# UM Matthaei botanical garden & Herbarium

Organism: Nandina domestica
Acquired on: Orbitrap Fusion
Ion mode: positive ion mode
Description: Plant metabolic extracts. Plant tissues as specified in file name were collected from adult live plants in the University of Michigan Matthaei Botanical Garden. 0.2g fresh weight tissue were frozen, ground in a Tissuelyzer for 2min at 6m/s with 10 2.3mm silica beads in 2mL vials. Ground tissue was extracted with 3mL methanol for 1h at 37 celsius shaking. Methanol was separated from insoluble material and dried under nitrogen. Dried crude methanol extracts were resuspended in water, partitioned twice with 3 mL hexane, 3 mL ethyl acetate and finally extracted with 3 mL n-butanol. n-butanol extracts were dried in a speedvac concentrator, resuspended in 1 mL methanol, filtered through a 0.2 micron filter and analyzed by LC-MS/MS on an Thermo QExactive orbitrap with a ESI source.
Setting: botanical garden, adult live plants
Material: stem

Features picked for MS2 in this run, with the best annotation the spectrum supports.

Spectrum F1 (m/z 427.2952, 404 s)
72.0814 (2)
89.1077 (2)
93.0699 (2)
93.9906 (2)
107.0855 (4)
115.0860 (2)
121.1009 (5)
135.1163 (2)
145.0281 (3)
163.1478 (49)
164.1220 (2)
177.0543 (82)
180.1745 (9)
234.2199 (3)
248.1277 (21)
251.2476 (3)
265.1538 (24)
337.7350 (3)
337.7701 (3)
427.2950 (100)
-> C26H39N2O3+; most likely C26H38N2O3 as [M+H]+. No structure assigned. Class: Cinnamic acids and derivatives.
Annotated peaks: 107.0855 = C8H11+ | 121.1009 = C9H13+ | 145.0281 = C9H5O2+ | 163.1478 = C12H19+ | 180.1745 = C12H22N+ | 248.1277 = C14H18NO3+ | 265.1538 = C14H21N2O3+ | 427.2950 = precursor
Candidates for C26H38N2O3 [M+H]+, with the chance of each: 61% COc1cc(C=CC(=O)NCCCCNC23CC4CC(C)(CC(C)(C4)C2)C3)ccc1O | 39% not listed

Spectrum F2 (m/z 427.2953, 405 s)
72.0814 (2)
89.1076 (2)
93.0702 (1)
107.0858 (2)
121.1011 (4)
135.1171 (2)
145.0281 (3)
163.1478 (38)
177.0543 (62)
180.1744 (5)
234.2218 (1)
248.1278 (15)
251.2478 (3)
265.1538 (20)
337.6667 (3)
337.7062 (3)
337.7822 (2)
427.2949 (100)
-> C26H39N2O3+; most likely C26H38N2O3 as [M+H]+. No structure assigned. Class: Cinnamic acids and derivatives.
Annotated peaks: 121.1011 = C9H13+ | 145.0281 = C9H5O2+ | 163.1478 = C12H19+ | 180.1744 = C12H22N+ | 248.1278 = C14H18NO3+ | 251.2478 = C16H31N2+ | 265.1538 = C14H21N2O3+ | 427.2949 = precursor
Candidates for C26H38N2O3 [M+H]+, with the chance of each: 61% COc1cc(C=CC(=O)NCCCCNC23CC4CC(C)(CC(C)(C4)C2)C3)ccc1O | 39% not listed

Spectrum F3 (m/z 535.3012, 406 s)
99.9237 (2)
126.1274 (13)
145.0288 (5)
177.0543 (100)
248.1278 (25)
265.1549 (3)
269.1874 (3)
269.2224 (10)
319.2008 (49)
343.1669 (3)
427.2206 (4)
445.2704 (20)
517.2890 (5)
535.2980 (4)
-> C28H43N2O8+; most likely C28H42N2O8 as [M+H]+. No structure assigned.
Annotated peaks: 126.1274 = C8H16N+ | 145.0288 = C9H5O2+ | 248.1278 = C14H18NO3+ | 269.2224 = C15H29N2O2+ | 319.2008 = C18H27N2O3+ | 445.2704 = C25H37N2O5+ (C3H6O3 lost) | 517.2890 = C28H41N2O7+ (H2O lost) | 535.2980 = precursor

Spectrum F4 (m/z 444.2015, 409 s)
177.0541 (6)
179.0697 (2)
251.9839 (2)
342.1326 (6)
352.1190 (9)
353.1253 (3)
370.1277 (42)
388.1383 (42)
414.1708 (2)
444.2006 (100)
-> Precursor ion composition C24H30NO7+; no structure assigned.
Annotated peaks: 179.0697 = C10H11O3+ | 342.1326 = C19H20NO5+ | 370.1277 = C20H20NO6+ (C4H10O lost) | 388.1383 = C20H22NO7+ (C4H8 lost) | 444.2006 = precursor

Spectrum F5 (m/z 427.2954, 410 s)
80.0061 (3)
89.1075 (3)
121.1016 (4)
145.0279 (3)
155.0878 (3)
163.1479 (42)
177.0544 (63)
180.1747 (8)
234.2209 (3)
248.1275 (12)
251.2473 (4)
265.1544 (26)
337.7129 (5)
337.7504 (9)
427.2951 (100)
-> C26H39N2O3+; most likely C26H38N2O3 as [M+H]+. No structure assigned. Class: Cinnamic acids and derivatives.
Annotated peaks: 89.1075 = C4H13N2+ | 121.1016 = C9H13+ | 145.0279 = C9H5O2+ | 163.1479 = C12H19+ | 180.1747 = C12H22N+ | 234.2209 = C16H28N+ | 248.1275 = C14H18NO3+ | 251.2473 = C16H31N2+ | 265.1544 = C14H21N2O3+ | 427.2951 = precursor
Candidates for C26H38N2O3 [M+H]+, with the chance of each: 61% COc1cc(C=CC(=O)NCCCCNC23CC4CC(C)(CC(C)(C4)C2)C3)ccc1O | 39% not listed

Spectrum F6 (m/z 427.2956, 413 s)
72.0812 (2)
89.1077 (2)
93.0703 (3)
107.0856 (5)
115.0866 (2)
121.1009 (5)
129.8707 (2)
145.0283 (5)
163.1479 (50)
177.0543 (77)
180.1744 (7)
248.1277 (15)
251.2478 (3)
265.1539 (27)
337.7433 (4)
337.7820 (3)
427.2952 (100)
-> C26H39N2O3+; most likely C26H38N2O3 as [M+H]+. No structure assigned.
Annotated peaks: 107.0856 = C8H11+ | 121.1009 = C9H13+ | 145.0283 = C9H5O2+ | 163.1479 = C12H19+ | 180.1744 = C12H22N+ | 248.1277 = C14H18NO3+ | 265.1539 = C14H21N2O3+ | 427.2952 = precursor
Candidates for C26H38N2O3 [M+H]+, with the chance of each: 61% COc1cc(C=CC(=O)NCCCCNC23CC4CC(C)(CC(C)(C4)C2)C3)ccc1O | 39% not listed

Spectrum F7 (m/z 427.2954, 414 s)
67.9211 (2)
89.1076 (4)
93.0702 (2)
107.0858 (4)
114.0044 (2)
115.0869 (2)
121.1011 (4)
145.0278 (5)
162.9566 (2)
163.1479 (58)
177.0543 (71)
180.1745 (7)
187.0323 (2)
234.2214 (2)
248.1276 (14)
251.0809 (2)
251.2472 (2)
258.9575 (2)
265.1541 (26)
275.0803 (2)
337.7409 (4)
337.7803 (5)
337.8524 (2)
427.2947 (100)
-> C26H39N2O3+; most likely C26H38N2O3 as [M+H]+. No structure assigned. Class: Cinnamic acids and derivatives.
Annotated peaks: 89.1076 = C4H13N2+ | 107.0858 = C8H11+ | 121.1011 = C9H13+ | 145.0278 = C9H5O2+ | 163.1479 = C12H19+ | 180.1745 = C12H22N+ | 248.1276 = C14H18NO3+ | 265.1541 = C14H21N2O3+ | 427.2947 = precursor
Candidates for C26H38N2O3 [M+H]+, with the chance of each: 61% COc1cc(C=CC(=O)NCCCCNC23CC4CC(C)(CC(C)(C4)C2)C3)ccc1O | 39% not listed

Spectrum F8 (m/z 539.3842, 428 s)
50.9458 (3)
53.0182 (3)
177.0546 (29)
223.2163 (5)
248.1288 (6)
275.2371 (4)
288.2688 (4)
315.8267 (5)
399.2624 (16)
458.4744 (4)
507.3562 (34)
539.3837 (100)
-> Composition C33H51N2O4+; not identified further.
Annotated peaks: 223.2163 = C14H27N2+ | 248.1288 = C14H18NO3+ | 275.2371 = C19H31O+ | 288.2688 = C20H34N+ | 399.2624 = C24H35N2O3+ | 507.3562 = C32H47N2O3+ (CH4O lost) | 539.3837 = precursor

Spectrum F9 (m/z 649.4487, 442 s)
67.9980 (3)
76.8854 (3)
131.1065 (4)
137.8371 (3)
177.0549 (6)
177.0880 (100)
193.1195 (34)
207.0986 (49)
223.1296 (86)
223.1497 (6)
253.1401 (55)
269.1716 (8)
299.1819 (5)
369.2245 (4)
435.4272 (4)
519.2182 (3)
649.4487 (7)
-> No annotation.

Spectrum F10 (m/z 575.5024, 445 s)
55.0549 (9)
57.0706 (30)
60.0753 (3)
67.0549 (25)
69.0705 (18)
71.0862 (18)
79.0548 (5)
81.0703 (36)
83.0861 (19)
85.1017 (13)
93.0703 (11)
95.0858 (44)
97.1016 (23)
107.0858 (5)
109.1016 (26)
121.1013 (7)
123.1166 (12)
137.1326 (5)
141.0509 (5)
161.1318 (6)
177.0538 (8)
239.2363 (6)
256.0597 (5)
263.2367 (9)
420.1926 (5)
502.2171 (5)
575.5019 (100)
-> C37H67O4+; most likely C37H68O5 as [M+H-H2O]+. No structure assigned. Class: Glycerolipids.
Annotated peaks: 55.0549 = C4H7+ | 57.0706 = C4H9+ | 67.0549 = C5H7+ | 69.0705 = C5H9+ | 71.0862 = C5H11+ | 79.0548 = C6H7+ | 81.0703 = C6H9+ | 83.0861 = C6H11+ | 85.1017 = C6H13+ | 93.0703 = C7H9+ | 95.0858 = C7H11+ | 97.1016 = C7H13+ | 107.0858 = C8H11+ | 109.1016 = C8H13+ | 121.1013 = C9H13+ | 123.1166 = C9H15+ | 137.1326 = C10H17+ | 161.1318 = C12H17+ | 239.2363 = C16H31O+ | 263.2367 = C18H31O+ | 575.5019 = precursor

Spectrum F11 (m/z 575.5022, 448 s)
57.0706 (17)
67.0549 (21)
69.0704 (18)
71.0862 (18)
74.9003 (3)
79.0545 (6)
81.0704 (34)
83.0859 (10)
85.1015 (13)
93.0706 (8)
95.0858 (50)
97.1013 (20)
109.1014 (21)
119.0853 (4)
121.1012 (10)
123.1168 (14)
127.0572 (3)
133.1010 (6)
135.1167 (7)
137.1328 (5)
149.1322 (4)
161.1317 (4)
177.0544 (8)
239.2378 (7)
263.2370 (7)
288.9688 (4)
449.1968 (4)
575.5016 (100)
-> C37H67O4+; most likely C37H68O5 as [M+H-H2O]+. No structure assigned. Class: Glycerolipids.
Annotated peaks: 57.0706 = C4H9+ | 67.0549 = C5H7+ | 69.0704 = C5H9+ | 71.0862 = C5H11+ | 79.0545 = C6H7+ | 81.0704 = C6H9+ | 83.0859 = C6H11+ | 85.1015 = C6H13+ | 93.0706 = C7H9+ | 95.0858 = C7H11+ | 97.1013 = C7H13+ | 109.1014 = C8H13+ | 119.0853 = C9H11+ | 121.1012 = C9H13+ | 123.1168 = C9H15+ | 133.1010 = C10H13+ | 135.1167 = C10H15+ | 137.1328 = C10H17+ | 149.1322 = C11H17+ | 161.1317 = C12H17+ | 263.2370 = C18H31O+ | 575.5016 = precursor

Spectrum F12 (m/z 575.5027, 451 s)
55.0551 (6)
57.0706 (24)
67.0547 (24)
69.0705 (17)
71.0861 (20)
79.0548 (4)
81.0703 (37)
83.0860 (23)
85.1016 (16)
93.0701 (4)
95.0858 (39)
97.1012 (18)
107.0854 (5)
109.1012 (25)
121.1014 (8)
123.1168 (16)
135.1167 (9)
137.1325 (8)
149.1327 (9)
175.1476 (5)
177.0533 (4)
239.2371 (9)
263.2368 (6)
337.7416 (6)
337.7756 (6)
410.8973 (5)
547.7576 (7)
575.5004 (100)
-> C37H67O4+; most likely C37H68O5 as [M+H-H2O]+. No structure assigned. Class: Glycerolipids.
Annotated peaks: 55.0551 = C4H7+ | 57.0706 = C4H9+ | 67.0547 = C5H7+ | 69.0705 = C5H9+ | 71.0861 = C5H11+ | 79.0548 = C6H7+ | 81.0703 = C6H9+ | 83.0860 = C6H11+ | 85.1016 = C6H13+ | 93.0701 = C7H9+ | 95.0858 = C7H11+ | 97.1012 = C7H13+ | 107.0854 = C8H11+ | 109.1012 = C8H13+ | 121.1014 = C9H13+ | 123.1168 = C9H15+ | 135.1167 = C10H15+ | 137.1325 = C10H17+ | 149.1327 = C11H17+ | 175.1476 = C13H19+ | 239.2371 = C16H31O+ | 263.2368 = C18H31O+ | 575.5004 = precursor

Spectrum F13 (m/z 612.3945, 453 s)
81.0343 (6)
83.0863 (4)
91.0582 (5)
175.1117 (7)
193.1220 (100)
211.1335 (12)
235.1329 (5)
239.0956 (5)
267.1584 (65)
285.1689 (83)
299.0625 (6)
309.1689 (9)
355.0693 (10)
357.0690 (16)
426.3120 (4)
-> No annotation.

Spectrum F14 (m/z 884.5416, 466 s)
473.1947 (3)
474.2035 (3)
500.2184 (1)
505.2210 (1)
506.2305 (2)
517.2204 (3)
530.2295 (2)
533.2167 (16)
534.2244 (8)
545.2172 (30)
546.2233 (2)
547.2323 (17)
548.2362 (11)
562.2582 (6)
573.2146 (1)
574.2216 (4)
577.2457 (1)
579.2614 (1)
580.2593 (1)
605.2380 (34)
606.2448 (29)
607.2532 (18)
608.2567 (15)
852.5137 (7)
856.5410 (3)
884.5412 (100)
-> No confident match or formula.

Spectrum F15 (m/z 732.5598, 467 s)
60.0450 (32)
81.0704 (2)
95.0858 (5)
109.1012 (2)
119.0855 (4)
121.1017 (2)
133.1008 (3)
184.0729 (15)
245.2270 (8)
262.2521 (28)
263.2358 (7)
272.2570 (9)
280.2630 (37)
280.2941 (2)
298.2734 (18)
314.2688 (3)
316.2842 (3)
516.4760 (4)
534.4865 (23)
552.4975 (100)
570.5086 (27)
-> C40H78NO10+; most likely C40H77NO10 as [M+H]+. No structure assigned.
Annotated peaks: 60.0450 = C2H6NO+ | 95.0858 = C7H11+ | 184.0729 = C9H12O4+• | 245.2270 = C18H29+ | 262.2521 = C18H32N+ | 263.2358 = C18H31O+ | 280.2630 = C18H34NO+ | 298.2734 = C18H36NO2+ | 534.4865 = C34H64NO3+ | 552.4975 = C34H66NO4+ | 570.5086 = C34H68NO5+

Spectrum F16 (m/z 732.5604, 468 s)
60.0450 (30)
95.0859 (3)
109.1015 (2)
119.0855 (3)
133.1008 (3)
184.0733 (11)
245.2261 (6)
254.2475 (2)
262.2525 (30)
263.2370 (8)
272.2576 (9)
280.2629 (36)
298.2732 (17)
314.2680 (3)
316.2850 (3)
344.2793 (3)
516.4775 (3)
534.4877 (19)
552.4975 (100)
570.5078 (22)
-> C40H78NO10+; most likely C40H77NO10 as [M+H]+. No structure assigned. Class: Sphingolipids.
Annotated peaks: 60.0450 = C2H6NO+ | 184.0733 = C9H12O4+• | 245.2261 = C18H29+ | 262.2525 = C18H32N+ | 263.2370 = C18H31O+ | 272.2576 = C16H34NO2+ | 280.2629 = C18H34NO+ | 298.2732 = C18H36NO2+ | 534.4877 = C34H64NO3+ | 552.4975 = C34H66NO4+ | 570.5078 = C34H68NO5+

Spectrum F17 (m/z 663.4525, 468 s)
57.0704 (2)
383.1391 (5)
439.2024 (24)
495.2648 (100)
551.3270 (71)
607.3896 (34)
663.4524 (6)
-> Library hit: Tris(2,4-di-tert-butylphenyl)phosphate; C42H63O4P; [M+H]+; CC(C)(C)c1ccc(OP(=O)(Oc2ccc(C(C)(C)C)cc2C(C)(C)C)Oc2ccc(C(C)(C)C)cc2C(C)(C)C)c(C(C)(C)C)c1. No standard was run, so an isomer is possible. Class: Organic acids and derivatives > Organic phosphoric acids and derivatives.
Annotated peaks: 383.1391 = C22H24O4P+ | 439.2024 = C26H32O4P+ | 495.2648 = C30H40O4P+ | 551.3270 = C34H48O4P+ | 607.3896 = C38H56O4P+ (C4H8 lost) | 663.4524 = precursor

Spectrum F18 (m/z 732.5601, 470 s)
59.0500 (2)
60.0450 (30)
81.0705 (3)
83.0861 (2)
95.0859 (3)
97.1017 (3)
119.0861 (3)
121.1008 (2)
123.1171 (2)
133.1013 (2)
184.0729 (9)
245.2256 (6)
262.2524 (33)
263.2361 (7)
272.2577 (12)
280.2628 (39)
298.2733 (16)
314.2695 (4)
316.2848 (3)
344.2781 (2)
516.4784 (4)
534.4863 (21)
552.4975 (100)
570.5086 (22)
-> C40H78NO10+; most likely C40H77NO10 as [M+H]+. No structure assigned. Class: Sphingolipids.
Annotated peaks: 60.0450 = C2H6NO+ | 245.2256 = C18H29+ | 262.2524 = C18H32N+ | 263.2361 = C18H31O+ | 272.2577 = C16H34NO2+ | 280.2628 = C18H34NO+ | 298.2733 = C18H36NO2+ | 534.4863 = C34H64NO3+ | 552.4975 = C34H66NO4+ | 570.5086 = C34H68NO5+

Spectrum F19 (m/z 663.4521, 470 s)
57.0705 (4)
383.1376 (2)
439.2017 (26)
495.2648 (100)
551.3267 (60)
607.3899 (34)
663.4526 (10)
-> Level 2: Tris(2,4-di-tert-butylphenyl)phosphate | C42H63O4P | [M+H]+ | CC(C)(C)c1ccc(OP(=O)(Oc2ccc(C(C)(C)C)cc2C(C)(C)C)Oc2ccc(C(C)(C)C)cc2C(C)(C)C)c(C(C)(C)C)c1 Stereochemistry is not determined.
Annotated peaks: 439.2017 = C26H32O4P+ | 495.2648 = C30H40O4P+ | 551.3267 = C34H48O4P+ | 607.3899 = C38H56O4P+ (C4H8 lost) | 663.4526 = precursor

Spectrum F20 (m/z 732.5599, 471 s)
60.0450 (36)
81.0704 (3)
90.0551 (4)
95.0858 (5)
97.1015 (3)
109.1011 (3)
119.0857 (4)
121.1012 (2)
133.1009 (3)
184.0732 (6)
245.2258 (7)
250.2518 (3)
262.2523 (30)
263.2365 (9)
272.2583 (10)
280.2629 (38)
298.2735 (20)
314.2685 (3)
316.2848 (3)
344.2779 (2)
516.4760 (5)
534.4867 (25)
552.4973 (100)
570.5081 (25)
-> C40H78NO10+; most likely C40H77NO10 as [M+H]+. No structure assigned. Class: Sphingolipids.
Annotated peaks: 60.0450 = C2H6NO+ | 95.0858 = C7H11+ | 245.2258 = C18H29+ | 262.2523 = C18H32N+ | 263.2365 = C18H31O+ | 272.2583 = C16H34NO2+ | 280.2629 = C18H34NO+ | 298.2735 = C18H36NO2+ | 534.4867 = C34H64NO3+ | 552.4973 = C34H66NO4+ | 570.5081 = C34H68NO5+
